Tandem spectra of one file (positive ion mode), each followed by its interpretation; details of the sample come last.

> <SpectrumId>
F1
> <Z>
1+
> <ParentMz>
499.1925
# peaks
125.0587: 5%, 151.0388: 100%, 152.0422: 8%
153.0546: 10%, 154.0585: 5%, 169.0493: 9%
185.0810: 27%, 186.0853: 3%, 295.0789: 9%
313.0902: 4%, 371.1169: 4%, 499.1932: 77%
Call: Ion C25H32NaO9+, likely [M+Na]+ of C25H32O9; structure open. Another ion of the same compound would help confirm this. (p = 0.90). Retention 3.8 min.
Peak assignments: 499.1932 precursor | 185.0810 C9H13O4+ | 169.0493 C8H9O4+ | 153.0546 C8H9O3+ | 151.0388 C8H7O3+

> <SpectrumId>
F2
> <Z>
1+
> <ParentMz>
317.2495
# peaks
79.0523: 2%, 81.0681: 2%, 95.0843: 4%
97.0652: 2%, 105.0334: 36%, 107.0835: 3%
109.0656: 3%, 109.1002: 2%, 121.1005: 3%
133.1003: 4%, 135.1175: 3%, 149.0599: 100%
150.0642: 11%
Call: Ion formula C21H33O2+; adduct and structure open. (p = 0.97). Retention 5.8 min.
Peak assignments: 149.0599 C9H9O2+ | 105.0334 C7H5O+ | 95.0843 C7H11+

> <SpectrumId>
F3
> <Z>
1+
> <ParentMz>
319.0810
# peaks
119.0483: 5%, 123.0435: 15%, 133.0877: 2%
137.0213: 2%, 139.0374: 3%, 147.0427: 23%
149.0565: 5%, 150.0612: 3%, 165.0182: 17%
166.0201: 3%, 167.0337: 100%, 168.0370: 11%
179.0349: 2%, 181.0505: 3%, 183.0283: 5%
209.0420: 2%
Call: Ion C16H15O7+, likely [M+H]+ of C16H14O7; structure open. (p = 0.97). Retention 3.5 min.
Peak assignments: 183.0283 C8H7O5+ | 167.0337 C8H7O4+ | 165.0182 C8H5O4+ | 147.0427 C9H7O2+ | 123.0435 C7H7O2+ | 119.0483 C8H7O+
Chance of each structure for C16H14O7 [M+H]+: O=Cc1c(O)cc(O)c2c1OC(c1ccc(O)c(O)c1)C(O)C2 20% | O=Cc1c(O)cc2c(c1O)CC(O)C(c1ccc(O)c(O)c1)O2 18% | Oc1ccc(C2Oc3cc4c(c(O)c3CC2O)OCO4)cc1O (in silico) 6% | none of these 56%

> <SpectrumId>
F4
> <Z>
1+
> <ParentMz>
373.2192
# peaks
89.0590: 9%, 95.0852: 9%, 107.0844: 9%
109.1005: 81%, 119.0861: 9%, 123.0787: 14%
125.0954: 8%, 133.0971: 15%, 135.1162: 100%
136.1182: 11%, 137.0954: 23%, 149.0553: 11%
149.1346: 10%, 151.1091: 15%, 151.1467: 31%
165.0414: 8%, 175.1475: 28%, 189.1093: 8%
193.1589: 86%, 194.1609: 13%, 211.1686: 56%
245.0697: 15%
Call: Level 3: C19H32O7 | [M+H]+ | CC1=C(CCC(C)OC2OC(CO)C(O)C(O)C2O)C(C)(C)CC(=O)C1 or isomer. Retention 3.6 min.
Peak assignments: 211.1686 C13H23O2+ | 193.1589 C13H21O+ | 175.1475 C13H19+ | 151.1467 C11H19+ | 137.0954 C9H13O+ | 135.1162 C10H15+ | 125.0954 C8H13O+ | 123.0787 C8H11O+ | 119.0861 C9H11+ | 109.1005 C8H13+ | 107.0844 C8H11+ | 95.0852 C7H11+

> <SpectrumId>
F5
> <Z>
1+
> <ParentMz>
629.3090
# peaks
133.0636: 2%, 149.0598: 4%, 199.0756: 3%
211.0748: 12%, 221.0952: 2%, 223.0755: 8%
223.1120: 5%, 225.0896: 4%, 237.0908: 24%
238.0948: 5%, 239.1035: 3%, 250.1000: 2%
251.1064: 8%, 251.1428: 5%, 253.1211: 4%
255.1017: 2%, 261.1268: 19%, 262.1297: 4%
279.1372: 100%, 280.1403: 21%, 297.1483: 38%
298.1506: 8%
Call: Ion formula C38H45O8+; adduct and structure open. (p = 0.99). Retention 3.6 min.
Peak assignments: 297.1483 C19H21O3+ | 279.1372 C19H19O2+ | 261.1268 C19H17O+ | 253.1211 C17H17O2+ | 251.1428 C18H19O+ | 251.1064 C17H15O2+ | 237.0908 C16H13O2+ | 225.0896 C15H13O2+ | 223.1120 C16H15O+ | 223.0755 C15H11O2+ | 211.0748 C14H11O2+

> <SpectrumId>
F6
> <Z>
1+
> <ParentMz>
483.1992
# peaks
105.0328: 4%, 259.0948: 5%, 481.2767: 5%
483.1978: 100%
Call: Ion C25H32NaO8+, likely [M+Na]+ of C25H32O8; structure open. Another ion of the same compound would help confirm this. (p = 0.91). Retention 4.3 min.
Peak assignments: 483.1978 precursor | 105.0328 C7H5O+

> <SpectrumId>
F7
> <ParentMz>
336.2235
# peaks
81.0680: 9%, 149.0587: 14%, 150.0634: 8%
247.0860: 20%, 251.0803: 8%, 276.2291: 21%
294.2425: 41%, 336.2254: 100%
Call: Not annotated. Retention 5.9 min.

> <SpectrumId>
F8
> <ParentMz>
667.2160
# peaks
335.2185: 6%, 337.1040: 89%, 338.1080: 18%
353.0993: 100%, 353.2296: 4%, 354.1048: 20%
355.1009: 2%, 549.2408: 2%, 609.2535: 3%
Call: Unassigned. Retention 5.2 min.

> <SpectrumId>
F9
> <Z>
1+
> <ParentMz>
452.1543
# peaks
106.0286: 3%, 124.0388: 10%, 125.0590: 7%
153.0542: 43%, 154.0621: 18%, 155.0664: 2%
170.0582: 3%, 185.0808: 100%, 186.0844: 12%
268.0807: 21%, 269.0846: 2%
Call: Ion C21H26NO10+, likely [M+H]+ of C21H25NO10; structure open. (p = 0.90). Retention 3.5 min.
Peak assignments: 268.0807 C12H14NO6+ | 185.0808 C9H13O4+ | 153.0542 C8H9O3+ | 125.0590 C7H9O2+ | 124.0388 C6H6NO2+
Chance of each structure for C21H25NO10 [M+H]+: COc1cc(OC2OC(COC(=O)c3cccnc3)C(O)C(O)C2O)cc(OC)c1OC (in silico) 22% | none of these 78%

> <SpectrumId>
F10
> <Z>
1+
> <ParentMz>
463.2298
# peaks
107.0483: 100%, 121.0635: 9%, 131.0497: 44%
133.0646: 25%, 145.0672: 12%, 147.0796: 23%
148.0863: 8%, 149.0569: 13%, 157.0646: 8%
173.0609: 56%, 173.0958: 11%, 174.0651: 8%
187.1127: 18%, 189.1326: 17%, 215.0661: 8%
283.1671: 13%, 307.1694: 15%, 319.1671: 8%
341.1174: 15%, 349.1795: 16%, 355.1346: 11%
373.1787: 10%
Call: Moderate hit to 2-[1,7-bis(4-hydroxyphenyl)heptan-3-yloxy]-6-(hydroxymethyl)oxane-3,4,5-triol, OCC1OC(OC(CCCCc2ccc(O)cc2)CCc2ccc(O)cc2)C(O)C(O)C1O; C25H34O8 as [M+H]+. The formula is firmer than the structure. Belongs to Diarylheptanoids. Retention 4.2 min.
Peak assignments: 373.1787 C25H25O3+ (loss of H10O5) | 349.1795 C23H25O3+ | 319.1671 C22H23O2+ | 283.1671 C19H23O2+ | 187.1127 C13H15O+ | 173.0958 C12H13O+ | 173.0609 C11H9O2+ | 157.0646 C11H9O+ | 147.0796 C10H11O+ | 133.0646 C9H9O+ | 131.0497 C9H7O+ | 121.0635 C8H9O+ | 107.0483 C7H7O+

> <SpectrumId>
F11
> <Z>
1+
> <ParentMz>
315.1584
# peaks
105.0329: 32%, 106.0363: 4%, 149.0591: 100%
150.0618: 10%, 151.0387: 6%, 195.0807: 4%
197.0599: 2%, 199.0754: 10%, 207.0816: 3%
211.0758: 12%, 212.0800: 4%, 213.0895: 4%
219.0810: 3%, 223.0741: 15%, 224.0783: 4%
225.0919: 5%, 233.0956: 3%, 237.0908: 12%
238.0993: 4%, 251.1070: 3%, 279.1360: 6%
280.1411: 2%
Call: Ion C19H23O4+, likely [M+H]+ of C19H22O4; structure open. Likely class: Benzene and substituted derivatives. (p = 0.94). Retention 3.8 min.
Peak assignments: 279.1360 C19H19O2+ (loss of 2 H2O) | 237.0908 C16H13O2+ (loss of C3H10O2) | 225.0919 C15H13O2+ (loss of C4H10O2) | 211.0758 C14H11O2+ | 199.0754 C13H11O2+ | 151.0387 C8H7O3+ | 149.0591 C9H9O2+ | 105.0329 C7H5O+

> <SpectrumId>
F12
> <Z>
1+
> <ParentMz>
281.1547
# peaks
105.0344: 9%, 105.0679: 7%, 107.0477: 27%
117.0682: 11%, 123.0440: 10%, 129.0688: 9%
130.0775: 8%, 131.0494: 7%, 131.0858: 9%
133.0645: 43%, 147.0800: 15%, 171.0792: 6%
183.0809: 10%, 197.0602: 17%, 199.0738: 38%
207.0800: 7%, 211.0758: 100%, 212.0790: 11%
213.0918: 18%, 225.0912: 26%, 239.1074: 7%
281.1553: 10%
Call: Ion C19H21O2+, likely [M+H]+ of C19H20O2; structure open. (p = 0.92). Retention 5.1 min.
Peak assignments: 281.1553 precursor | 239.1074 C16H15O2+ (loss of C3H6) | 225.0912 C15H13O2+ (loss of C4H8) | 213.0918 C14H13O2+ (loss of C5H8) | 211.0758 C14H11O2+ (loss of C5H10) | 207.0800 C15H11O+ (loss of C4H10O) | 199.0738 C13H11O2+ (loss of C6H10) | 197.0602 C13H9O2+ (loss of C6H12) | 183.0809 C13H11O+ (loss of C6H10O) | 171.0792 C12H11O+ | 147.0800 C10H11O+ | 133.0645 C9H9O+ | 131.0858 C10H11+ | 131.0494 C9H7O+ | 129.0688 C10H9+ | 123.0440 C7H7O2+ | 117.0682 C9H9+ | 107.0477 C7H7O+ | 105.0679 C8H9+ | 105.0344 C7H5O+
Chance of each structure: Oc1ccc2cc1Oc1ccc(cc1)CCCC=CCC2 as [M+H]+ 45% | Acerogenin B, Oc1ccc2cc1Oc1ccc(cc1)CCCCC(O)CC2 as [M+H-H2O]+ 3% | none of these 52%

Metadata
Sample origin: Homo sapiens
Instrument: maXis
Preparation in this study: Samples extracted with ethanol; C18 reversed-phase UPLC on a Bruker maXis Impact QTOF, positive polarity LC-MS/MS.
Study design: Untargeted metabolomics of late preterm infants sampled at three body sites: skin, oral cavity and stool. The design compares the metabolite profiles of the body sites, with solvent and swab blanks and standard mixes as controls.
Clinical group: healthy late preterm infant
Material: skin swab
Method: C18 RP-UPLC maXis Impact positive mode
Accession: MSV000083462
